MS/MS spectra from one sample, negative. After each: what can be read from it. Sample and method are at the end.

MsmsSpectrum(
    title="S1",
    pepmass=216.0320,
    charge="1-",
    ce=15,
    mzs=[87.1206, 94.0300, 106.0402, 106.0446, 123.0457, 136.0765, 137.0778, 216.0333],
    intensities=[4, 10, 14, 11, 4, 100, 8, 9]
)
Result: Ion C8H10NO4S-, likely [M-H]- of C8H11NO4S; structure open. Class: Organic sulfuric acids and derivatives. (p = 0.97). tR 84 s.
Peaks: 216.0333: precursor | 136.0765: C8H10NO- (loss of SO3) | 123.0457: C7H7O2- (loss of CH3NO2S) | 94.0300: C5H4NO- (loss of C3H6O3S)
Candidates for C8H11NO4S [M-H]-, with the chance of each: 0.17 Tyramine O-sulfate, NCCc1ccc(OS(=O)(=O)O)cc1 | 0.12 m-tyramine sulfate, NCCc1cccc(OS(=O)(=O)O)c1 | 0.05 CNCc1cccc(OS(=O)(=O)O)c1 (in silico) | 0.66 not listed

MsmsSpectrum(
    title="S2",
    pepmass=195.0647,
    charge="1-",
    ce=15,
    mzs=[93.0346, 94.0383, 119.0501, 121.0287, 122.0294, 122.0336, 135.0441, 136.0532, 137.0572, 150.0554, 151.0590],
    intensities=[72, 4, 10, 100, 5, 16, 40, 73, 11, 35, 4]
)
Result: Composition C10H11O4-; not identified further. (p = 1.00). tR 179 s.
Peaks: 135.0441: C8H7O2- (loss of C2H4O2) | 121.0287: C7H5O2- (loss of C3H6O2) | 119.0501: C8H7O- (loss of C2H4O3) | 93.0346: C6H5O- (loss of C4H6O3)

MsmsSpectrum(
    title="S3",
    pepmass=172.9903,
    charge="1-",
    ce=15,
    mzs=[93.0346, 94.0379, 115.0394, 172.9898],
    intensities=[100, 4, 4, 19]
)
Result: Composition C6H5O4S-; not identified further. Class: Organic sulfuric acids and derivatives. (p = 1.00). tR 137 s.
Peaks: 172.9898: precursor | 93.0346: C6H5O- (loss of SO3)

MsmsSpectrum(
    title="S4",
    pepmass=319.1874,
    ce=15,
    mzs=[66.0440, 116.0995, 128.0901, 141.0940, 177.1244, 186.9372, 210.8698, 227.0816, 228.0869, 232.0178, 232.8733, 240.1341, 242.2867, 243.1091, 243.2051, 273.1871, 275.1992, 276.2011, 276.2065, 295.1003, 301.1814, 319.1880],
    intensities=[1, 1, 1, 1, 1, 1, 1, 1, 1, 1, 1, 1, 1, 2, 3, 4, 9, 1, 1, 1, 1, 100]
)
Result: Unassigned. tR 287 s.

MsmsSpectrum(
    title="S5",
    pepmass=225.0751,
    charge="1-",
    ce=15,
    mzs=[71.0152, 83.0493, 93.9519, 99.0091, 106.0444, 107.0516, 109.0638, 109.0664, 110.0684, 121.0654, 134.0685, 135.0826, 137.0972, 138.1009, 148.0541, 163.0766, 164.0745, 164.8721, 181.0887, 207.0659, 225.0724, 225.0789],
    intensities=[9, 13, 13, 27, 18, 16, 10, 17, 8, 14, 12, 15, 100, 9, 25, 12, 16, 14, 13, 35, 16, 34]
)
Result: Tentative composition C11H13O5-. (p = 0.53). tR 300 s.
Peaks: 225.0789: precursor | 207.0659: C11H11O4- (loss of H2O) | 181.0887: C10H13O3- (loss of CO2) | 163.0766: C10H11O2- (loss of CH2O3) | 137.0972: C9H13O- (loss of C2O4) | 135.0826: C9H11O- (loss of C2H2O4) | 121.0654: C8H9O- (loss of C3H4O4) | 109.0664: C7H9O- (loss of C4H4O4) | 107.0516: C7H7O- (loss of C4H6O4) | 99.0091: C4H3O3- (loss of C7H10O2) | 83.0493: C5H7O- (loss of C6H6O4) | 71.0152: C3H3O2- (loss of C8H10O3)

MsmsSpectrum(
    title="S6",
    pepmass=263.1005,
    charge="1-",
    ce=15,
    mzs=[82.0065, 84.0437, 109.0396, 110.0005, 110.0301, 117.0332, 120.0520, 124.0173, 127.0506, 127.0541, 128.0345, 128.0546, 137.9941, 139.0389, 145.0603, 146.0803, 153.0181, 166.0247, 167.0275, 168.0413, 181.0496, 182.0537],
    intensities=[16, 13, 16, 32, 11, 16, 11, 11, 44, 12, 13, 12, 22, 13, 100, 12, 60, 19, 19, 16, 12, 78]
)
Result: Ion C11H16N2NaO4-, likely [M+Na-2H]- of C11H18N2O4; structure open. Class: Carboxylic acids and derivatives. Another ion of the same compound would help confirm this. (p = 0.92). tR 147 s.
Peaks: 145.0603: C3H10N2NaO3- (loss of C8H6O) | 128.0345: C5H6NO3- (loss of C6H10NNaO) | 127.0506: C5H7N2O2- (loss of C6H9NaO2) | 117.0332: C6H6NaO- (loss of C5H10N2O3) | 84.0437: C2H7NNaO- (loss of C9H9NO3)

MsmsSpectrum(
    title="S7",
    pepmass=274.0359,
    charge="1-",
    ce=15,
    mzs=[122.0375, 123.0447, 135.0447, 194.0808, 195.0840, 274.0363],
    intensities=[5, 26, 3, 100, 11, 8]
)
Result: Ion C10H12NO6S-, likely [M-H]- of C10H13NO6S; structure open. Class: Organic sulfuric acids and derivatives. (p = 0.97). tR 123 s.
Peaks: 274.0363: precursor | 194.0808: C10H12NO3- (loss of SO3) | 123.0447: C7H7O2- (loss of C3H5NO4S)
Candidates for C10H13NO6S [M-H]-, with the chance of each: 0.06 CC(=O)NCCc1ccc(OS(=O)(=O)O)c(O)c1 (in silico) | 0.05 CC(=O)NCCc1ccc(O)c(OS(=O)(=O)O)c1 (in silico) | 0.89 not listed

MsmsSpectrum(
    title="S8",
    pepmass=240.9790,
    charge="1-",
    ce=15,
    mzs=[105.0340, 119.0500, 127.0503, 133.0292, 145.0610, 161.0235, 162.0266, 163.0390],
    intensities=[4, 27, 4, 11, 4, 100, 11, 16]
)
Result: Ion C7H6NaO6S-, likely [M+Na-2H]- of C7H8O6S; structure open. Another ion of the same compound would help confirm this. (p = 0.92). tR 141 s.
Peaks: 161.0235: C7H6NaO3- (loss of SO3) | 105.0340: C7H5O- (loss of HNaO5S)

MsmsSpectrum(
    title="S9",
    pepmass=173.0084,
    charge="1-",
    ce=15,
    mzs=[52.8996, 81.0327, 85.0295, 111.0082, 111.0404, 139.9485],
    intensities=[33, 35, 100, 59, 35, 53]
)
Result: Ion C6H5O6-, likely [M-H]- of C6H6O6; structure open. (p = 0.96). tR 69 s.
Peaks: 111.0082: C5H3O3- (loss of CH2O3) | 85.0295: C4H5O2- (loss of C2O4)
Candidates for C6H6O6 [M-H]-, with the chance of each: 0.37 Aconitic acid, O=C(O)C=C(CC(=O)O)C(=O)O | 0.05 3,4-dihydroxyhexa-2,4-dienedioic acid, O=C(O)C=C(O)C(O)=CC(=O)O | 0.05 2,2-diformylbutanedioic acid, O=CC(C=O)(CC(=O)O)C(=O)O | 0.53 not listed

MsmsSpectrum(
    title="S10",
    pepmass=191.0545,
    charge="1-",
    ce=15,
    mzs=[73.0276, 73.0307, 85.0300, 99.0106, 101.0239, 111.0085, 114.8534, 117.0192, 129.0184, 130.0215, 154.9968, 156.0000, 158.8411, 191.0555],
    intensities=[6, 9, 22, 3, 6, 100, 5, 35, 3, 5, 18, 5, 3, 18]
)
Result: Composition C7H11O6-; not identified further. (p = 0.93). tR 47 s.
Peaks: 191.0555: precursor | 117.0192: C4H5O4- (loss of C3H6O2) | 111.0085: C5H3O3- (loss of C2H8O3) | 101.0239: C4H5O3- (loss of C3H6O3) | 85.0300: C4H5O2- (loss of C3H6O4) | 73.0307: C3H5O2- (loss of C4H6O4)

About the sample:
MS platform: Waters SYNAPT G2-S
